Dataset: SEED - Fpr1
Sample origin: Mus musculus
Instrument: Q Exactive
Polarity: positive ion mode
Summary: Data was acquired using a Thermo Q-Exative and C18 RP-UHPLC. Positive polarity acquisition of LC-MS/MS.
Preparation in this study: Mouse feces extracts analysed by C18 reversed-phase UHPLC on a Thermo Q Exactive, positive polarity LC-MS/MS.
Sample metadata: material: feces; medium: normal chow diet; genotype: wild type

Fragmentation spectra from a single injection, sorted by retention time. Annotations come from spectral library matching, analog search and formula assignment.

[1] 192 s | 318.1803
69.070 Th / 4
70.065 Th / 13 C4H8N+
72.081 Th / 37 C4H10N+
81.070 Th / 4
84.045 Th / 3
84.081 Th / 17 C5H10N+
86.096 Th / 48 C5H12N+
110.072 Th / 4 C5H8N3+
120.081 Th / 11 C8H10N+
121.065 Th / 4
124.076 Th / 3
127.087 Th / 4
130.086 Th / 10 C6H12NO2+
132.081 Th / 11 C9H10N+
132.102 Th / 4 C6H14NO2+
143.118 Th / 3
144.081 Th / 4 C10H10N+
159.092 Th / 24 C10H11N2+
160.076 Th / 18 C10H10NO+
166.086 Th / 3
188.071 Th / 9 C11H10NO2+
202.086 Th / 100 C12H12NO2+
203.090 Th / 4
205.097 Th / 5 C11H13N2O2+
219.113 Th / 54 C12H15N2O2+ loss of C5H9NO
301.118 Th / 9
301.154 Th / 9 C17H21N2O3+ loss of NH3
Best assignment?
Ion C17H24N3O3+, likely [M+H]+ of C17H23N3O3; structure open.
Possible structures for C17H23N3O3 [M+H]+ (probability): COC(=O)C(Cc1c[nH]c2ccccc12)NC(=O)C(N)C(C)C (in silico) (22%); not listed (78%)

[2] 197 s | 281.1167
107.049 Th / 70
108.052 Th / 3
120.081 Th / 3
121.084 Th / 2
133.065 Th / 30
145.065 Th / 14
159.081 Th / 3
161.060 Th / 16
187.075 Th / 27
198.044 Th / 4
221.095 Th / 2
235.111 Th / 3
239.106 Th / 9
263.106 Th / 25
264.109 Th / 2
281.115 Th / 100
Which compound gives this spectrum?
Not annotated.

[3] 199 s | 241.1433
55.055 Th / 4
67.055 Th / 8 C5H7+
69.070 Th / 3
79.054 Th / 4
81.070 Th / 18 C6H9+
84.081 Th / 9
93.070 Th / 8 C7H9+
95.086 Th / 5 C7H11+
107.085 Th / 11 C8H11+
119.086 Th / 17 C9H11+
121.101 Th / 78 C9H13+
131.085 Th / 12 C10H11+
135.117 Th / 20 C10H15+
145.101 Th / 31 C11H13+ loss of C2H8O4
149.096 Th / 33 C10H13O+ loss of C3H8O3
159.117 Th / 4 C12H15+ loss of CH6O4
159.969 Th / 8
163.112 Th / 100 C11H15O+ loss of C2H6O3
164.115 Th / 3
173.097 Th / 4
177.127 Th / 4
181.122 Th / 37 C11H17O2+ loss of C2H4O2
191.107 Th / 47 C12H15O2+ loss of CH6O2
195.138 Th / 91 C12H19O2+ loss of CH2O2
196.142 Th / 4
205.122 Th / 11 C13H17O2+ loss of 2 H2O
223.133 Th / 18 C13H19O3+ loss of H2O
241.143 Th / 9 C13H21O4+ precursor
Annotation?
Composition C13H21O4+; not identified further. This ion alone may not settle the call.

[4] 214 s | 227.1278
86.097 Th / 6
119.085 Th / 5 C9H11+
121.101 Th / 100 C9H13+
122.104 Th / 4
135.117 Th / 5 C10H15+ loss of C2H4O4
145.101 Th / 4
149.096 Th / 4
163.112 Th / 24 C11H15O+ loss of CH2O2 + H2O
181.122 Th / 16 C11H17O2+ loss of CH2O2
191.107 Th / 20 C12H15O2+ loss of 2 H2O
209.117 Th / 5 C12H17O3+ loss of H2O
227.128 Th / 9 C12H19O4+ precursor
Identity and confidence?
Composition C12H19O4+; not identified further. Possibly formed in the source.

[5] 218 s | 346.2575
60.045 Th / 100 C2H6NO+
67.055 Th / 10 C5H7+
81.070 Th / 21 C6H9+
86.096 Th / 13 C5H12N+
93.070 Th / 17 C7H9+
95.085 Th / 18 C7H11+
99.080 Th / 13 C6H11O+
107.085 Th / 13 C8H11+
109.065 Th / 12 C7H9O+
109.101 Th / 14 C8H13+
119.086 Th / 11 C9H11+
120.081 Th / 10 C8H10N+
121.101 Th / 12 C9H13+
123.081 Th / 12 C8H11O+
133.101 Th / 11 C10H13+
135.117 Th / 10 C10H15+
136.039 Th / 20 C7H6NO2+
137.046 Th / 10
142.123 Th / 15 C8H16NO+
147.117 Th / 13 C11H15+
160.133 Th / 11 C8H18NO2+
173.117 Th / 13 C9H17O3+
196.134 Th / 12
211.133 Th / 19
275.199 Th / 18 C18H27O2+ loss of H9NO3
293.211 Th / 22 C18H29O3+ loss of 2 H2O + NH3
328.248 Th / 10 C18H34NO4+ loss of H2O
346.263 Th / 25 C18H36NO5+ precursor
What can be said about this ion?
Best ion formula, uncertain: C18H36NO5+.

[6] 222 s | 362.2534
67.055 Th / 26 C5H7+
69.070 Th / 30 C5H9+
79.054 Th / 23 C6H7+
81.070 Th / 71 C6H9+
84.081 Th / 23
93.070 Th / 33 C7H9+
95.086 Th / 36 C7H11+
97.065 Th / 36 C6H9O+
105.070 Th / 23 C8H9+
107.049 Th / 29 C7H7O+
107.085 Th / 37 C8H11+
109.065 Th / 38 C7H9O+
109.101 Th / 38 C8H13+
119.086 Th / 27 C9H11+
121.065 Th / 31 C8H9O+
121.101 Th / 30 C9H13+
123.080 Th / 38 C8H11O+
133.101 Th / 24 C10H13+
137.096 Th / 29 C9H13O+
147.117 Th / 34 C11H15+
173.117 Th / 32 C9H17O3+
175.111 Th / 55 C12H15O+
193.122 Th / 25 C12H17O2+
211.133 Th / 24
219.138 Th / 29
273.184 Th / 44 C18H25O2+ loss of H11NO4
291.195 Th / 100 C18H27O3+ loss of H9NO3
309.205 Th / 61 C18H29O4+ loss of 2 H2O + NH3
Annotation?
Composition C18H36NO6+; not identified further.

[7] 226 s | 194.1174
58.066 Th / 16 C3H8N+
81.070 Th / 3 C6H9+
107.049 Th / 3 C7H7O+ loss of C4H9NO
111.968 Th / 3
133.101 Th / 3 C10H13+ loss of CH3NO2
135.044 Th / 59 C8H7O2+ loss of C3H9N
135.117 Th / 2
136.048 Th / 3
138.055 Th / 4 C7H8NO2+ loss of C4H8
194.118 Th / 100 C11H16NO2+ precursor
Annotation?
Composition C11H16NO2+; not identified further.
Possible structures for C11H16NO2 [M]+ (probability): (4-carboxyphenyl)methyl-trimethylazanium, C[N+](C)(C)Cc1ccc(C(=O)O)cc1 (30%); not listed (70%)

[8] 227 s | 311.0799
57.070 Th / 4
67.054 Th / 7
68.050 Th / 4
79.054 Th / 3
81.070 Th / 7
84.081 Th / 4
92.050 Th / 13 C6H6N+
93.070 Th / 4
95.086 Th / 5
105.070 Th / 3
107.085 Th / 5
108.044 Th / 32 C6H6NO+
109.101 Th / 4
121.101 Th / 4
125.096 Th / 4
131.086 Th / 4
138.128 Th / 4
154.061 Th / 4 C6H8N3O2+
155.069 Th / 3
156.011 Th / 63 C6H6NO2S+
156.077 Th / 68 C6H10N3O2+
218.023 Th / 10 C6H8N3O4S+ loss of C6H7N
245.103 Th / 18 C12H13N4O2+ loss of H2O2S
275.201 Th / 8
292.227 Th / 20
293.236 Th / 6
295.108 Th / 4
311.080 Th / 100 C12H15N4O4S+ precursor
Annotation?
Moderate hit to Sulfadimethoxine, COc1cc(NS(=O)(=O)c2ccc(N)cc2)nc(OC)n1; C12H14N4O4S as [M+H]+. The formula is firmer than the structure. The isomer Sulfadoxine (COc1ncnc(NS(=O)(=O)c2ccc(N)cc2)c1OC) fits about as well. (Benzenoids > Benzene and substituted derivatives)
